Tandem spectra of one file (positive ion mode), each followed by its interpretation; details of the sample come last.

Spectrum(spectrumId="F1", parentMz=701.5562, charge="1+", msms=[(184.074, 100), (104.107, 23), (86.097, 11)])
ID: sphingomyelin; SM 34:2;O2; C39H77N2O6P; [M+H]+. It comes off at 6.2 min.

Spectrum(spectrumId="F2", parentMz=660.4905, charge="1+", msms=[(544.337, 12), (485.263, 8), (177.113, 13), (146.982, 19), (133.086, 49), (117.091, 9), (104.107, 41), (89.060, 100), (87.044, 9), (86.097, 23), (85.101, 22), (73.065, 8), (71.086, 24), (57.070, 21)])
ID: Ion formula C32H70NO12+; adduct and structure open. It comes off at 6.3 min.

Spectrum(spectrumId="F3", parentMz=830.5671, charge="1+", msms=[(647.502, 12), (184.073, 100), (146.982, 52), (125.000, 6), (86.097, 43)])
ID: Ion formula C46H82NNaO8P+; adduct and structure open. It comes off at 8.3 min.

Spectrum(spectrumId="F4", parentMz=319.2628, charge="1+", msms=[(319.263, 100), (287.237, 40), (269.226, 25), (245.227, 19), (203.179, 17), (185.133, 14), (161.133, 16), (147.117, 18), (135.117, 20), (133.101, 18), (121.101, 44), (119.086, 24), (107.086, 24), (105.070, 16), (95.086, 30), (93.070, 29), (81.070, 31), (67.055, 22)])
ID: Tentative: FA 20:4 methyl ester (C21H34O2, [M+H]+). It comes off at 8.7 min.

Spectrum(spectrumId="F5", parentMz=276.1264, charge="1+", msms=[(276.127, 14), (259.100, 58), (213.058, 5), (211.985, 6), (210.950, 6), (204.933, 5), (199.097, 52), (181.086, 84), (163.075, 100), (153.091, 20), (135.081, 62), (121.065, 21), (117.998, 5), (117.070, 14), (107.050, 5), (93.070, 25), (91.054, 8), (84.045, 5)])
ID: Ion formula C12H22NO4S+; adduct and structure open. It comes off at 2.5 min.

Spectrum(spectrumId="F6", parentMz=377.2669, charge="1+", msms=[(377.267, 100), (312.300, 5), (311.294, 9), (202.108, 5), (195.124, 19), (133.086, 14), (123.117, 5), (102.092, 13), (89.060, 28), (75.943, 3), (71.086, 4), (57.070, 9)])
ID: Ion formula C21H38NaO4+; adduct and structure open. This ion alone may not settle the call. It comes off at 7.5 min.

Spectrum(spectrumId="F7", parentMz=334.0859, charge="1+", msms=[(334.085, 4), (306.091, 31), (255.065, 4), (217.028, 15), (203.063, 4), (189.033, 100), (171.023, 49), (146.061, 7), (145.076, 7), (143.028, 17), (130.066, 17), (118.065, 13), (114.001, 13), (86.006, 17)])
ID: Ion C15H16N3O4S+, likely [M+H]+ of C15H15N3O4S; structure open. Class: Carboxylic acids and derivatives. It comes off at 3.1 min.
Ranked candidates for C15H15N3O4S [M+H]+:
  O=C(O)CNC(=O)C1CSC(c2c[nH]c3ccccc23)C(=O)N1 (in silico) 15%
  O=CN1C(C(=O)NCC(=O)O)CSC1c1c[nH]c2ccccc12 (in silico) 3%
  something else 82%

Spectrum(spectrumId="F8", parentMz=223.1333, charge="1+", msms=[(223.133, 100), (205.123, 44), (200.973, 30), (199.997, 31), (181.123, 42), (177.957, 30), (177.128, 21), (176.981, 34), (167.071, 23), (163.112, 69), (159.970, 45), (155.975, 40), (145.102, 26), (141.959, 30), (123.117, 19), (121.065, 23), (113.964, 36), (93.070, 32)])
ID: Ion formula C13H19O3+; adduct and structure open. It comes off at 4.1 min.
Ranked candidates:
  Mycenolide A, CC(=O)C(C)(O)CCCCCC1C=CC(=O)O1 as [M+H-H2O]+ 23%
  (3-oxo-6-pent-4-enylcyclohexen-1-yl) acetate, C=CCCCC1CCC(=O)C=C1OC(C)=O as [M+H]+ 13%
  2-acetyl-4-pent-4-enylcyclohexane-1,3-dione, C=CCCCC1CCC(=O)C(C(C)=O)C1=O as [M+H]+ 5%
  something else 59%

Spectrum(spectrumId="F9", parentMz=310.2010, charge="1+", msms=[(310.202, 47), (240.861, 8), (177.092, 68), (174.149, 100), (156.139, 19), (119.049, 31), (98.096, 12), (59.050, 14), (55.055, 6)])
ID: Fragment formulas: 177.092 C11H13O2+, 174.149 C9H20NO2+. Ion formula probably C17H28NO4+. It comes off at 3.3 min.

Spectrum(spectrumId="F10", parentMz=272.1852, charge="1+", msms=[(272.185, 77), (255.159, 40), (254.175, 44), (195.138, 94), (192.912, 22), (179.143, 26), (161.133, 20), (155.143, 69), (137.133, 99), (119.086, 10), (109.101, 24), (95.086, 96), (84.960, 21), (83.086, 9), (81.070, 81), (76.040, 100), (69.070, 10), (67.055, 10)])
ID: Ion formula C14H26NO4+; adduct and structure open. It comes off at 4.8 min.

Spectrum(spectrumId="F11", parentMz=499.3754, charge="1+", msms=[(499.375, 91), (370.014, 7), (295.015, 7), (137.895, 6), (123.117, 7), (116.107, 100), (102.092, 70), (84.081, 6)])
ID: Ion C27H51N2O6+, likely [M+H]+ of C27H50N2O6; structure open. It comes off at 2.2 min.

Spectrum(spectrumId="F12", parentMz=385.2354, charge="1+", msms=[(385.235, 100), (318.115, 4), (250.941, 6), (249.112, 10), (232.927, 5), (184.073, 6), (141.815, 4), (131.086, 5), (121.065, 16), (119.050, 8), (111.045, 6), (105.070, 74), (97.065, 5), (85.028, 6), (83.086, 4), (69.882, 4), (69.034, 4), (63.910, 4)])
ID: Ion formula C22H34NaO4+; adduct and structure open. This ion alone may not settle the call. It comes off at 5.8 min.

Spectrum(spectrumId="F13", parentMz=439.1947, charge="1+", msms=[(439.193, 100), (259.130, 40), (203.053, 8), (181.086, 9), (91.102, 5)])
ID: Ion C20H32NaO9+, likely [M+Na]+ of C20H32O9; structure open. It comes off at 4.0 min.

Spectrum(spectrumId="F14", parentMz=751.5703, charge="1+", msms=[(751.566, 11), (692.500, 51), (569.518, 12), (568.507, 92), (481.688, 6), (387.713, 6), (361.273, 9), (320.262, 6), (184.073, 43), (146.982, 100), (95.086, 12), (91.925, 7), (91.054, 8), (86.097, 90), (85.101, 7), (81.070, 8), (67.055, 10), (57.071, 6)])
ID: Fragments: 692.500 C38H72NNaO6P+, 146.982 C2H5NaO4P+, 95.086 C7H11+, 86.097 C5H12N+, 81.070 C6H9+, 67.055 C5H7+. Ion C41H81N2NaO6P+, likely [M+Na]+ of C41H81N2O6P; structure open. It comes off at 8.9 min.

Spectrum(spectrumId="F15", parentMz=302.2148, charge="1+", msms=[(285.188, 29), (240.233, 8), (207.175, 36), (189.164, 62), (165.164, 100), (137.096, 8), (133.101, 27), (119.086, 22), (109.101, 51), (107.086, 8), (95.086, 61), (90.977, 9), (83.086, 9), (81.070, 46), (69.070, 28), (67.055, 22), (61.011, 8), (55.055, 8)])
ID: Ion formula probably C16H32NO2S+. It comes off at 5.1 min.

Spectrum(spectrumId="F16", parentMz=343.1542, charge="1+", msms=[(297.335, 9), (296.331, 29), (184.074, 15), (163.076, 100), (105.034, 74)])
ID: Ion formula C20H23O5+; adduct and structure open. Class: Benzene and substituted derivatives. It comes off at 6.6 min.

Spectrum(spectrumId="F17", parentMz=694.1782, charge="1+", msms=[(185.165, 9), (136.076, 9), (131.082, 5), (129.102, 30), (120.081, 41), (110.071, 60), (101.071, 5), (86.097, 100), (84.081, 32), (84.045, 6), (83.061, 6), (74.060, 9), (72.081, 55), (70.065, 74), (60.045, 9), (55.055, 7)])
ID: Level 4: C22H35N3O22 | [M+H]+. It comes off at 4.5 min.

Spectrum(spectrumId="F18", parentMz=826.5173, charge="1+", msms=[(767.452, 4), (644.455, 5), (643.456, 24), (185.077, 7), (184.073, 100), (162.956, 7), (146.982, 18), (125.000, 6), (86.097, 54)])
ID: Ion formula C42H78NNaO11P+; adduct and structure open. It comes off at 8.4 min.

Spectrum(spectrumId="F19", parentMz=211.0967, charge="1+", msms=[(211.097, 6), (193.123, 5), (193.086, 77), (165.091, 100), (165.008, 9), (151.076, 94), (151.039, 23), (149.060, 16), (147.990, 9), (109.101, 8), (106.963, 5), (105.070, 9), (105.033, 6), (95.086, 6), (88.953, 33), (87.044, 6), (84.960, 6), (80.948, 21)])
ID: Ion C11H15O4+, likely [M+H]+ of C11H14O4; structure open. It comes off at 3.9 min.
Ranked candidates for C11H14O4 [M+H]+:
  COc1ccc(CCC(=O)O)cc1OC 30%
  3-(3,5-dimethoxyphenyl)propanoic acid, COc1cc(CCC(=O)O)cc(OC)c1 8%
  something else 62%
